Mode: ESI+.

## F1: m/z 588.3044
**Top** 187.113 [C13H15O+], 202.088, 285.125, 303.136
**High** 286.127, 384.192
**Mid** 70.072, 129.108, 174.093 [C11H12NO+], 188.116, 198.092 [C13H12NO+], 203.090, 257.130, 259.109 [C14H15N2O3+], 268.099, 275.141, 304.138, 356.197 [C15H26N5O5+], 374.209 [C20H28N3O4+], 385.194, 402.204 [C21H28N3O5+]
**Low** 215.143
-> Ion C24H42N7O10+, likely [M+H]+ of C24H41N7O10; structure open. Class: Carboxylic acids and derivatives. Elutes at 1.2 min.

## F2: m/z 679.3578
**Top** 266.131, 436.236, 679.360 [C29H47N10O9+ (precursor)]
**High** 110.077, 155.099, 244.134 [C15H18NO2+], 323.151, 408.242, 437.242
**Mid** 147.083, 186.094, 215.145 [C15H19O+], 229.123 [C15H17O2+], 249.103, 267.131, 288.117, 299.175, 305.142, 324.154, 409.245, 463.152, 576.236 [C25H34N7O9+]
-> Ion C29H47N10O9+, likely [M+H]+ of C29H46N10O9; structure open. Class: Polypeptides. Elutes at 1.5 min.
Possible structures for C29H46N10O9 [M+H]+ (probability): CC(C)CC(NC(=O)CNC(=O)C(CCC(N)=O)NC(=O)C(N)Cc1cnc[nH]1)C(=O)N1CCCC1C(=O)NC(CCC(N)=O)C(=O)O 0.46 | CCC(C)C(NC(=O)CNC(=O)C(CCC(N)=O)NC(=O)C(N)Cc1cnc[nH]1)C(=O)N1CCCC1C(=O)NC(CCC(N)=O)C(=O)O (in silico) 0.05 | none of these 0.49

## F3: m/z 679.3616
**Top** 244.136, 266.131, 436.238, 679.359 [C29H47N10O9+ (precursor)]
**High** 110.078, 155.099, 323.153, 408.243, 437.239
**Mid** 147.084, 186.095, 215.144 [C15H19O+], 245.138, 248.122, 249.105, 267.132, 299.180, 305.143, 324.153, 373.204, 401.201, 409.246
-> Ion C29H47N10O9+, likely [M+H]+ of C29H46N10O9; structure open. Class: Polypeptides. Elutes at 2.2 min.
Possible structures for C29H46N10O9 [M+H]+ (probability): CC(C)CC(NC(=O)CNC(=O)C(CCC(N)=O)NC(=O)C(N)Cc1cnc[nH]1)C(=O)N1CCCC1C(=O)NC(CCC(N)=O)C(=O)O 0.46 | CCC(C)C(NC(=O)CNC(=O)C(CCC(N)=O)NC(=O)C(N)Cc1cnc[nH]1)C(=O)N1CCCC1C(=O)NC(CCC(N)=O)C(=O)O (in silico) 0.05 | none of these 0.49

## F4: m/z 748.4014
**Top** 244.179, 748.402 [C40H52F2N7O5+ (precursor)]
**High** 217.146, 261.104, 488.309, 746.386
**Mid** 70.075, 129.113 [C5H13N4+], 147.123 [C5H15N4O+], 226.168, 233.109, 245.141, 245.182, 340.151, 358.160, 391.253, 472.262, 489.312, 619.354, 682.385, 683.388, 730.391 [C40H50F2N7O4+]
-> Formula C40H51F2N7O5 ([M+H]+), rings plus double bonds: 18. No structure assigned. Elutes at 3.0 min.

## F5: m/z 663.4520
**Top** 495.268 [C30H40O4P+], 551.331 [C34H48O4P+]
**High** 439.205 [C26H32O4P+], 496.269, 552.332, 607.392 [C38H56O4P+], 608.392
**Mid** 363.179, 383.142 [C22H24O4P+], 440.206, 441.211, 663.461 [C42H64O4P+ (precursor)]
**Low** 87.049, 495.190, 497.274, 553.334, 609.394
-> Level 2: Tris(2,4-di-tert-butylphenyl)phosphate | C42H63O4P | [M+H]+ | CC(C)(C)c1ccc(OP(=O)(Oc2ccc(C(C)(C)C)cc2C(C)(C)C)Oc2ccc(C(C)(C)C)cc2C(C)(C)C)c(C(C)(C)C)c1. Compound class: Organic acids and derivatives / Organic phosphoric acids and derivatives. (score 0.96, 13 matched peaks). Elutes at 8.4 min.

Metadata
Organism: Staphylococcus aureus
MS platform: maXis
Preparation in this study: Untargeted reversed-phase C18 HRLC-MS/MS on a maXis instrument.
This injection: medium: RPMI; method: RP-C18 untargeted LC-MS/MS, maXis
Title: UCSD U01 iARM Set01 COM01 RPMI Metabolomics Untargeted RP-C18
